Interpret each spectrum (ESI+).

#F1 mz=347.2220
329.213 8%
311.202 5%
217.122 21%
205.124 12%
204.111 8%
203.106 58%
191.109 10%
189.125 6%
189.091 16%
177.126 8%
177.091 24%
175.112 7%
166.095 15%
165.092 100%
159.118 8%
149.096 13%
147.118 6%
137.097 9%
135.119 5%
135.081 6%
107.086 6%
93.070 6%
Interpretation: Fragments: 203.106 C13H15O2+, 177.091 C11H13O2+, 165.092 C10H13O2+. Likely formula C21H30O4 ([M+H]+, ion C21H31O4+). Confidence 0.95. Elutes at 351 s.
Ranked candidates for C21H30O4 [M+H]+: Cc1c(C)c2c(c(C)c1O)C=CC(C)(CCCC(C)CCC(=O)O)O2 (in silico), p=0.13; none of these, p=0.87

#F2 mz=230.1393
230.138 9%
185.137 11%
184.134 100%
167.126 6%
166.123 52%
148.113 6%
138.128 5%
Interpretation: Peaks explained: 184.134 C10H18NO2+, 166.123 C10H16NO+, 148.113 C10H14N+. Likely formula C11H19NO4 ([M+H]+, ion C11H20NO4+). Likely class: Carboxylic acids and derivatives. Confidence 0.99. Elutes at 88 s.

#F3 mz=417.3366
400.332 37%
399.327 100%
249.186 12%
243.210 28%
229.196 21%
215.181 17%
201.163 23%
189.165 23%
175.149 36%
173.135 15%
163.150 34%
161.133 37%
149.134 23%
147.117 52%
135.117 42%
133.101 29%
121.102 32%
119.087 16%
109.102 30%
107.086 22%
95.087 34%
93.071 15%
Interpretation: Fragments: 399.327 C27H43O2+, 161.133 C12H17+, 147.117 C11H15+, 135.117 C10H15+. Composition C27H45O3+; not identified further. Confidence 1.00. Elutes at 404 s.

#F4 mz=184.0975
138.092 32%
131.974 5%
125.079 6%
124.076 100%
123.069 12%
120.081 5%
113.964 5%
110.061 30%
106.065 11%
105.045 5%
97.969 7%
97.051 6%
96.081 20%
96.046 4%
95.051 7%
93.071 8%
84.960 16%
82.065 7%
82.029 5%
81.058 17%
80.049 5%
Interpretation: Fragment formulas: 138.092 C8H12NO+, 124.076 C7H10NO+, 110.061 C6H8NO+, 106.065 C7H8N+, 96.081 C6H10N+, 93.071 C7H9+. Likely formula C9H13NO3 ([M+H]+, ion C9H14NO3+). Confidence 0.94. Elutes at 181 s.

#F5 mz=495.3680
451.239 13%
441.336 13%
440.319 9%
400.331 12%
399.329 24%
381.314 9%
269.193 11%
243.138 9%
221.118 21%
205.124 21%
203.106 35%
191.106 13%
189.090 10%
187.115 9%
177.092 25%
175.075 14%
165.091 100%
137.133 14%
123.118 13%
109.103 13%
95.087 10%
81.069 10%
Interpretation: Main product ions: 203.106 C13H15O2+, 177.092 C11H13O2+, 165.091 C10H13O2+. Composition C29H51O6+; not identified further. Confidence 0.94. Elutes at 357 s.

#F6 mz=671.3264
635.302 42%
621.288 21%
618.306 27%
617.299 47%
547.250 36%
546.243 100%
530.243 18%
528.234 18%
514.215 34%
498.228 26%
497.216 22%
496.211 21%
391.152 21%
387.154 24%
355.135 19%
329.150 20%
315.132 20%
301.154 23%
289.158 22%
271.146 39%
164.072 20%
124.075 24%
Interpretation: C36H41F2N8O3+ fits the precursor and fragments; [M+H]+ of C36H40F2N8O3. Structure not assigned. Elutes at 251 s.

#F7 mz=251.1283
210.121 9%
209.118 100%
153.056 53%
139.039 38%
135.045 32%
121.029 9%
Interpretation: Peaks explained: 209.118 C12H17O3+, 153.056 C8H9O3+. Likely formula C14H18O4 ([M+H]+, ion C14H19O4+). Confidence 0.79. Elutes at 331 s.

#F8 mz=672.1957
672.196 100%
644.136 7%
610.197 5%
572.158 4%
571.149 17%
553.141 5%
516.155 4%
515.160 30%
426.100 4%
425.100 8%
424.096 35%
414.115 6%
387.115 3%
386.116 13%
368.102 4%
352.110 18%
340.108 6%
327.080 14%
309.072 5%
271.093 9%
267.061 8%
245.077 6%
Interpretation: Fragment formulas: 571.149 C20H28N4NaO14+, 386.116 C10H20N5O11+. Likely formula C24H35N5O16 ([M+Na]+, ion C24H35N5NaO16+). Confidence 0.91. Elutes at 35 s.
Ranked candidates for C24H35N5O16 [M+Na]+: CC(=O)NC(CC(=O)O)C(=O)NC(CCC(=O)O)C(=O)NC(CC(=O)O)C(=O)NC(CCC(=O)O)C(=O)NC(C(=O)O)C(C)O (in silico), p=0.22; none of these, p=0.78

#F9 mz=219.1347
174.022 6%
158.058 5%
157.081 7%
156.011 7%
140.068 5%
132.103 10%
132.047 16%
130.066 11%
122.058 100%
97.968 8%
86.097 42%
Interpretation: Fragment formulas: 130.066 C9H8N+, 86.097 C5H12N+. Likely formula C9H18N2O4 ([M+H]+, ion C9H19N2O4+). Likely class: Carboxylic acids and derivatives. Confidence 0.99. Elutes at 42 s.

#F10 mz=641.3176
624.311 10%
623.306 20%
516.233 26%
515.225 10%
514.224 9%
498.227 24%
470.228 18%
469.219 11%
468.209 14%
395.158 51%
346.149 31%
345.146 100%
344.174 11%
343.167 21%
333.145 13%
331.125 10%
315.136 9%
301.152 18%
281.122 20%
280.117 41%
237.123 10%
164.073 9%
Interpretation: Fragments: 623.306 C32H38F3N8O2+, 516.233 C25H29F3N7O2+, 344.174 C17H22N5O3+, 333.145 C23H19F2+. Best formula C32H39F3N8O3 as [M+H]+; not identified further. Elutes at 251 s.

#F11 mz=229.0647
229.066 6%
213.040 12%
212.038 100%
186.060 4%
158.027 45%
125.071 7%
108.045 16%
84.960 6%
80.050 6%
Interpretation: Peaks explained: 212.038 C9H10NO3S+, 158.027 C6H8NO2S+, 125.071 C6H9N2O+, 108.045 C6H6NO+, 80.050 C5H6N+. Likely formula C9H12N2O3S ([M+H]+, ion C9H13N2O3S+). Confidence 0.93. Elutes at 153 s.

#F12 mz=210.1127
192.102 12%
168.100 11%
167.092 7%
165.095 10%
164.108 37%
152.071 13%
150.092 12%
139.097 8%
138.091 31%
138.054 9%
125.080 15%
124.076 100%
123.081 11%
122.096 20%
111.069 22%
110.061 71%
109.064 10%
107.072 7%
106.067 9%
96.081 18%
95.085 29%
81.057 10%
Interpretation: Fragments: 164.108 C10H14NO+, 124.076 C7H10NO+, 110.061 C6H8NO+. Likely formula C11H15NO3 ([M+H]+, ion C11H16NO3+). Confidence 0.73. Elutes at 194 s.

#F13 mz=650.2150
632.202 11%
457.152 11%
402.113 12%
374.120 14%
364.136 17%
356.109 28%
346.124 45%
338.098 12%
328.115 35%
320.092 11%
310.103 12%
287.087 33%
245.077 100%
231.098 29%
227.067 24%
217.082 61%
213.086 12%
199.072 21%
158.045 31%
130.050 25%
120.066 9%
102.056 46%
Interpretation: Main product ions: 346.124 C13H20N3O8+, 328.115 C13H18N3O7+, 245.077 C9H13N2O6+, 231.098 C9H15N2O5+, 158.045 C6H8NO4+, 102.056 C4H8NO2+. Likely formula C24H35N5O16 ([M+H]+, ion C24H36N5O16+). Confidence 0.96. Elutes at 34 s.
Ranked candidates for C24H35N5O16 [M+H]+: CC(=O)NC(CC(=O)O)C(=O)NC(CCC(=O)O)C(=O)NC(CC(=O)O)C(=O)NC(CCC(=O)O)C(=O)NC(C(=O)O)C(C)O (in silico), p=0.19; none of these, p=0.81

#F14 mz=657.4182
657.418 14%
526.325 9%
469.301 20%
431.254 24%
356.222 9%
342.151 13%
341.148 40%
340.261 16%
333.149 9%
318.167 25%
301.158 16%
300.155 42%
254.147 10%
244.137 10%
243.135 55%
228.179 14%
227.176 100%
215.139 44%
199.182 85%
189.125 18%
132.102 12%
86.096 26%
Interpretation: Assigned ions: 243.135 C11H19N2O4+, 227.176 C12H23N2O2+, 215.139 C10H19N2O3+, 199.182 C11H23N2O+. Likely formula C31H56N6O9 ([M+H]+, ion C31H57N6O9+). Confidence 0.95. Elutes at 234 s.

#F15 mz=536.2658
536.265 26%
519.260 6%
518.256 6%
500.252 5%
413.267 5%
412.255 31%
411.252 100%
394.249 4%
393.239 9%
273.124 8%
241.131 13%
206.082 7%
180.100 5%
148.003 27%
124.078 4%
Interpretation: Fragments: 518.256 C26H41NNaO6S+, 411.252 C24H36NaO4+, 206.082 C11H12NO3+, 180.100 C8H15NNaO2+. Likely formula C26H43NO7S ([M+Na]+, ion C26H43NNaO7S+). Likely class: Steroids and steroid derivatives. Confidence 0.98. Elutes at 270 s.
Ranked candidates for C26H43NO7S [M+Na]+: 7-oxo-taurodeoxycholate, CC(CCC(=O)NCCS(=O)(=O)O)C1CCC2C3C(=O)CC4CC(O)CCC4(C)C3CC(O)C12C, p=0.30; none of these, p=0.70

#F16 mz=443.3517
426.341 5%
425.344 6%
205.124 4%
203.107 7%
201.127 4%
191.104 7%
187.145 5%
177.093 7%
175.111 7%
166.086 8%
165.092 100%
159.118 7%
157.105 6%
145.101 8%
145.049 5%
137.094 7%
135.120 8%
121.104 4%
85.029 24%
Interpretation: Main product ions: 425.344 C29H45O2+, 203.107 C13H15O2+, 165.092 C10H13O2+, 159.118 C12H15+, 145.101 C11H13+, 85.029 C4H5O2+. Composition C29H47O3+; not identified further. Likely class: Prenol lipids. Confidence 0.95. Elutes at 405 s.
Ranked candidates for C29H48O4 [M+H-H2O]+: 13'-carboxy-alpha-tocopherol, Cc1c(C)c2c(c(C)c1O)CCC(C)(CCCC(C)CCCC(C)CCCC(C)C(=O)O)O2, p=0.13; none of these, p=0.87

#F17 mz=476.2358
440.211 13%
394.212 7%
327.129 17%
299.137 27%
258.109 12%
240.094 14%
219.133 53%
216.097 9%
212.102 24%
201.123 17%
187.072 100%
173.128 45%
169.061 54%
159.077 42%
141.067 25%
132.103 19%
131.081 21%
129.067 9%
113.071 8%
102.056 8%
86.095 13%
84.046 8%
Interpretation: Assigned ions: 187.072 C7H11N2O4+, 169.061 C7H9N2O3+. Likely formula C19H33N5O9 ([M+H]+, ion C19H34N5O9+). Likely class: Carboxylic acids and derivatives. Confidence 0.98. Elutes at 140 s.

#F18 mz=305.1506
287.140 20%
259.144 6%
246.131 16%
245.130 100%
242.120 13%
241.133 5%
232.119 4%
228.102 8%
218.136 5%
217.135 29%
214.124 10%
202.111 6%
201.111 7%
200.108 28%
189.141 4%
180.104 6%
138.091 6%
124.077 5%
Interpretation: Peaks explained: 245.130 C14H17N2O2+, 217.135 C13H17N2O+, 200.108 C13H14NO+. Likely formula C16H20N2O4 ([M+H]+, ion C16H21N2O4+). Likely class: Pyrrolines. Confidence 0.97. Elutes at 227 s.
Ranked candidates for C16H20N2O4 [M+H]+: CCC1=C(C=C2NC(=O)C(CCC(=O)O)=C2C)NC(=O)C1C, p=0.20; CCC1C(=O)NC(C=C2NC(=O)C(CCC(=O)O)=C2C)=C1C, p=0.17; none of these, p=0.63

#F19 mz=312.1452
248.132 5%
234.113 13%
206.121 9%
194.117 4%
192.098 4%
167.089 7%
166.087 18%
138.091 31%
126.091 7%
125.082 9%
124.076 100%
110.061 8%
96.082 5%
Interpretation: Composition C15H22NO6+; not identified further. Confidence 0.95. Elutes at 217 s.

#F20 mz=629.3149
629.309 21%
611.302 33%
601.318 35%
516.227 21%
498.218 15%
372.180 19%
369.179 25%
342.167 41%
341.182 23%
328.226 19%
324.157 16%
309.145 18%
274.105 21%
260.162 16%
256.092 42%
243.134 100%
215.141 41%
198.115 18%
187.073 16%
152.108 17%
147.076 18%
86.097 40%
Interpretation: Fragment formulas: 342.167 C15H24N3O6+, 215.141 C10H19N2O3+. Likely formula C27H44N6O11 ([M+H]+, ion C27H45N6O11+). Confidence 0.95. Elutes at 211 s.

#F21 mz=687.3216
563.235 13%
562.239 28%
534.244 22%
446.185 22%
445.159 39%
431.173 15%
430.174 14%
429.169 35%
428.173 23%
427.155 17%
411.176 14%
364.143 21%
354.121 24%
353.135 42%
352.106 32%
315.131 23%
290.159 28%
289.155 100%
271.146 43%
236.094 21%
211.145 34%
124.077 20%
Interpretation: Main product ions: 562.239 C29H30F2N7O3+, 446.185 C24H24N5O4+, 354.121 C17H16N5O4+, 352.106 C17H14N5O4+. Formula C36H40F2N8O4 ([M+H]+), rings plus double bonds: 20. No structure assigned. Elutes at 262 s.

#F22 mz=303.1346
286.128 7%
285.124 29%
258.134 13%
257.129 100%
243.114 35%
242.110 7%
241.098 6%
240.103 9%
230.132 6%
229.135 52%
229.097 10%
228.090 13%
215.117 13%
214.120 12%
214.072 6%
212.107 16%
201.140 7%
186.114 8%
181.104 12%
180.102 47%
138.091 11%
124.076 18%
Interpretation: Fragment formulas: 257.129 C15H17N2O2+, 229.135 C14H17N2O+. Likely formula C16H18N2O4 ([M+H]+, ion C16H19N2O4+). Confidence 0.95. Elutes at 239 s.

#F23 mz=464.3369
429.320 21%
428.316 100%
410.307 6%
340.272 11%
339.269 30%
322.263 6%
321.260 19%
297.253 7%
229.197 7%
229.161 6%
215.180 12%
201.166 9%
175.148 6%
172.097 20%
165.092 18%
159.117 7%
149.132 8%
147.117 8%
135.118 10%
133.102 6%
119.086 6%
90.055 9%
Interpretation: Assigned ions: 428.316 C27H42NO3+, 339.269 C24H35O+. [M+H]+ of C27H45NO5: Ala-DCA, CC(NC(=O)CCC(C)C1CCC2C3CCC4CC(O)CCC4(C)C3CC(O)C12C)C(=O)O, or an isomer much like it. Likely class: Steroids and steroid derivatives. Confidence 0.91. Elutes at 330 s.

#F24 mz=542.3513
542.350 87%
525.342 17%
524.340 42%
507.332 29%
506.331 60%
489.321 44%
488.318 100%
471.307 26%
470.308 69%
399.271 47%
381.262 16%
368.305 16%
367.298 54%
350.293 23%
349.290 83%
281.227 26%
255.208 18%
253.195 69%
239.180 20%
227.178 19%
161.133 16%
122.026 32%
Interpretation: Fragment formulas: 506.331 C29H48NO4S+, 399.271 C26H39OS+, 349.290 C26H37+, 253.195 C19H25+. Likely formula C29H51NO6S ([M+H]+, ion C29H52NO6S+). Confidence 0.95. Elutes at 284 s.

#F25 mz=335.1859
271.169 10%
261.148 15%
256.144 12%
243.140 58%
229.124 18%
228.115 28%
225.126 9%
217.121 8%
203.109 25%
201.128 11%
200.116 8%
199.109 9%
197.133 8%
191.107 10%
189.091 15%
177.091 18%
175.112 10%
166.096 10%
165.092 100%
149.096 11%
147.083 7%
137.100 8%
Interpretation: Fragment formulas: 261.148 C16H21O3+, 243.140 C16H19O2+, 229.124 C15H17O2+, 201.128 C14H17O+, 177.091 C11H13O2+, 165.092 C10H13O2+. Likely formula C19H26O5 ([M+H]+, ion C19H27O5+). Confidence 0.91. Elutes at 348 s.
Ranked candidates for C19H26O5 [M+H]+: Cc1c(C)c2c(c(C)c1O)C=CC(C)(CCC(O)C(C)C(=O)O)O2 (in silico), p=0.17; none of these, p=0.83

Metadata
Source: Acinonyx jubatus
Acquired on: maXis
Sample: health: healthy; material: feces
Project: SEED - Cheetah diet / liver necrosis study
